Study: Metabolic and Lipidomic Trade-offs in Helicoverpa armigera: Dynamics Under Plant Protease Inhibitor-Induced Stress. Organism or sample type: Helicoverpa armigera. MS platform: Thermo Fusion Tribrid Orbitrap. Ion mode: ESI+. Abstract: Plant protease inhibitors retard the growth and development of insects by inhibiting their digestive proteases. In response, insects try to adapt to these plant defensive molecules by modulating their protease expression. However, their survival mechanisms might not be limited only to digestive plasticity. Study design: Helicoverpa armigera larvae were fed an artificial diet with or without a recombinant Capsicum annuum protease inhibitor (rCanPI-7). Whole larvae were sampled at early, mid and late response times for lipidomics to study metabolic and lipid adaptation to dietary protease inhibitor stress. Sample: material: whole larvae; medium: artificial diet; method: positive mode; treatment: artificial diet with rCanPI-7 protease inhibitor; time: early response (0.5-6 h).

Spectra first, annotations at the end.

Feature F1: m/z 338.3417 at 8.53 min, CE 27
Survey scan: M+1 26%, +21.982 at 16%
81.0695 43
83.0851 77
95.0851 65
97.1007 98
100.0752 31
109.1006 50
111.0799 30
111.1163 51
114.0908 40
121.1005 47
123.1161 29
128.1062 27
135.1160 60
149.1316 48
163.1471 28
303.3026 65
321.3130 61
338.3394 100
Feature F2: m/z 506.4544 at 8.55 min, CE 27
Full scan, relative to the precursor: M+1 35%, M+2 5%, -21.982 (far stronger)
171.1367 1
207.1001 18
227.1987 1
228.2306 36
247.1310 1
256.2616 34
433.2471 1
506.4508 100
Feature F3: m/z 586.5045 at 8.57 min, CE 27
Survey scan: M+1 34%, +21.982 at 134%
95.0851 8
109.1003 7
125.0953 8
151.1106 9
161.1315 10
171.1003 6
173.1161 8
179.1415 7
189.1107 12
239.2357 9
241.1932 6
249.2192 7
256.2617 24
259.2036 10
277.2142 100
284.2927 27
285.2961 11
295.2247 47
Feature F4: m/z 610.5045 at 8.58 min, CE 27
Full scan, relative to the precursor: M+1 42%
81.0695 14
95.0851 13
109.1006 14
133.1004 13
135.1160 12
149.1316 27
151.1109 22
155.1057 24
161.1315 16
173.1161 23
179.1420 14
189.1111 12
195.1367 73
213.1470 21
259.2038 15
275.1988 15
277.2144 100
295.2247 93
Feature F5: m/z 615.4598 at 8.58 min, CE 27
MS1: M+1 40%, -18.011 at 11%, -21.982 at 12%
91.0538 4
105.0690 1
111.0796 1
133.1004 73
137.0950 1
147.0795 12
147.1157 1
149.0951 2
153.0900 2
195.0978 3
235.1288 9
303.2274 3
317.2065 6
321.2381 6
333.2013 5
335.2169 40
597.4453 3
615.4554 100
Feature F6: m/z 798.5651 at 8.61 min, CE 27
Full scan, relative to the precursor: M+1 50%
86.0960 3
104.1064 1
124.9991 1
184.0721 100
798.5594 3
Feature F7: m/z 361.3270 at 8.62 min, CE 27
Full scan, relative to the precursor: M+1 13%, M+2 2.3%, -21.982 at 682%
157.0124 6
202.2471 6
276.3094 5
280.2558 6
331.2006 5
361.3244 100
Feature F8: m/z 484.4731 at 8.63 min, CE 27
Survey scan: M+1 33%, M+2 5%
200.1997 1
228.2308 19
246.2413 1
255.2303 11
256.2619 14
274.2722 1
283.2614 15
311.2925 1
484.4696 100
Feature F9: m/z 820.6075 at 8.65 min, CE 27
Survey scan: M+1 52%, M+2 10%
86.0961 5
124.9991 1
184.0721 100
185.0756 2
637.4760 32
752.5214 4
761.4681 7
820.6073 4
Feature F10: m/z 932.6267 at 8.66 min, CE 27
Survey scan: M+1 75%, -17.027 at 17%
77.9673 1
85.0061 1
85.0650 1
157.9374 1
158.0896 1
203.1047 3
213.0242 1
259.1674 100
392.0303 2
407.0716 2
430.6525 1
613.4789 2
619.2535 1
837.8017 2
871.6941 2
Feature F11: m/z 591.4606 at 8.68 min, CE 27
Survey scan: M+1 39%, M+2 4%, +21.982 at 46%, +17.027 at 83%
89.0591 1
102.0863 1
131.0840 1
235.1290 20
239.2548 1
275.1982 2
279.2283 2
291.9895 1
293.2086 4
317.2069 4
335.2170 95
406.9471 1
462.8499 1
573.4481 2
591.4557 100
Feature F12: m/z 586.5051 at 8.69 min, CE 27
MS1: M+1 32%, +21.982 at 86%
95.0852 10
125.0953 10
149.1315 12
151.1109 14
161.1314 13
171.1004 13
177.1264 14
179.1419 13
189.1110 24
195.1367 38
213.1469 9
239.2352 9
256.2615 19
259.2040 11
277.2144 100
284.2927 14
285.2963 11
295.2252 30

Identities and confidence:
F1 (338.3417): Ion formula C22H44NO+; adduct and structure open. Confidence 1.00.
Peak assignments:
338.3394: C22H44NO+ precursor
321.3130: C22H41O+ (loss of NH3)
303.3026: C22H39+ (loss of H2O + NH3)
163.1471: C12H19+
149.1316: C11H17+
135.1160: C10H15+
128.1062: C7H14NO+
123.1161: C9H15+
121.1005: C9H13+
114.0908: C6H12NO+
111.1163: C8H15+
111.0799: C7H11O+
109.1006: C8H13+
100.0752: C5H10NO+
97.1007: C7H13+
95.0851: C7H11+
83.0851: C6H11+
81.0695: C6H9+
F2 (506.4544): Ion formula C30H61NNaO3+; adduct and structure open. This ion alone may not settle the call.
Peak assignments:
506.4508: C30H61NNaO3+ precursor
256.2616: C16H34NO+
228.2306: C14H30NO+
F3 (586.5045): Ion formula C34H68NO6+; adduct and structure open. Confidence 0.98.
Peak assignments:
295.2247: C18H31O3+
284.2927: C18H38NO+
277.2142: C18H29O2+
259.2036: C18H27O+
256.2617: C16H34NO+
249.2192: C17H29O+
241.1932: C18H25+
239.2357: C16H31O+
189.1107: C9H17O4+
179.1415: C12H19O+
173.1161: C9H17O3+
171.1003: C9H15O3+
161.1315: C12H17+
151.1106: C10H15O+
125.0953: C8H13O+
109.1003: C8H13+
95.0851: C7H11+
F4 (610.5045): Ion C36H68NO6+, likely [M+NH4]+ of C36H64O6; structure open. Confidence 0.76.
Peak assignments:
295.2247: C18H31O3+
277.2144: C18H29O2+
275.1988: C18H27O2+
259.2038: C18H27O+
213.1470: C12H21O3+
195.1367: C12H19O2+
189.1111: C9H17O4+
179.1420: C12H19O+
173.1161: C9H17O3+
161.1315: C12H17+
155.1057: C9H15O2+
151.1109: C10H15O+
149.1316: C11H17+
135.1160: C10H15+
133.1004: C10H13+
109.1006: C8H13+
95.0851: C7H11+
81.0695: C6H9+
F5 (615.4598): Ion C36H64NaO6+, likely [M+Na]+ of C36H64O6; structure open. Confidence 0.94.
Peak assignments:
615.4554: C36H64NaO6+ precursor
597.4453: C36H62NaO5+ (loss of H2O)
335.2169: C18H32NaO4+
333.2013: C18H30NaO4+
321.2381: C18H34NaO3+
317.2065: C18H30NaO3+
235.1288: C12H20NaO3+
195.0978: C9H16NaO3+
147.0795: C10H11O+
133.1004: C10H13+
91.0538: C7H7+
Ranked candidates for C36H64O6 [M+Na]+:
CCCCCCCCC=CCCCCCCC(OC(=O)CCCCCCCC=CCCCCCCCC(=O)O)C(=O)O, p=7%
12-(12-hydroxy-2-oxooctadec-9-enoyl)oxyoctadec-9-enoic acid, CCCCCCC(O)CC=CCCCCCCC(=O)C(=O)OC(CC=CCCCCCCCC(=O)O)CCCCCC, p=4%
not listed, p=89%
F6 (798.5651): Lipid PC 36:4;O (C44H80NO9P, [M+H]+); chains and positions are not fixed. Confidence 0.98.
Peak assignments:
798.5594: C44H81NO9P+ precursor
184.0721: C5H15NO4P+
F7 (361.3270): No confident match or formula.
F8 (484.4731): Ion formula probably C30H62NO3+. Confidence 0.75.
Peak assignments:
484.4696: C30H62NO3+ precursor
311.2925: C20H39O2+
283.2614: C18H35O2+
256.2619: C16H34NO+
255.2303: C16H31O2+
228.2308: C14H30NO+
200.1997: C12H26NO+
F9 (820.6075): No annotation.
F10 (932.6267): No confident match or formula.
F11 (591.4606): Ion C34H64NaO6+, likely [M+Na]+ of C34H64O6; structure open. Likely class: Fatty Acyls. This ion alone may not settle the call.
Peak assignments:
591.4557: C34H64NaO6+ precursor
335.2170: C18H32NaO4+
317.2069: C18H30NaO3+
235.1290: C12H20NaO3+
F12 (586.5051): Ion C34H68NO6+, likely [M+NH4]+ of C34H64O6; structure open.
Peak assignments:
295.2252: C18H31O3+
284.2927: C18H38NO+
277.2144: C18H29O2+
259.2040: C18H27O+
256.2615: C16H34NO+
239.2352: C16H31O+
213.1469: C12H21O3+
195.1367: C12H19O2+
189.1110: C9H17O4+
179.1419: C12H19O+
177.1264: C12H17O+
171.1004: C9H15O3+
161.1314: C12H17+
151.1109: C10H15O+
149.1315: C11H17+
125.0953: C8H13O+
95.0852: C7H11+
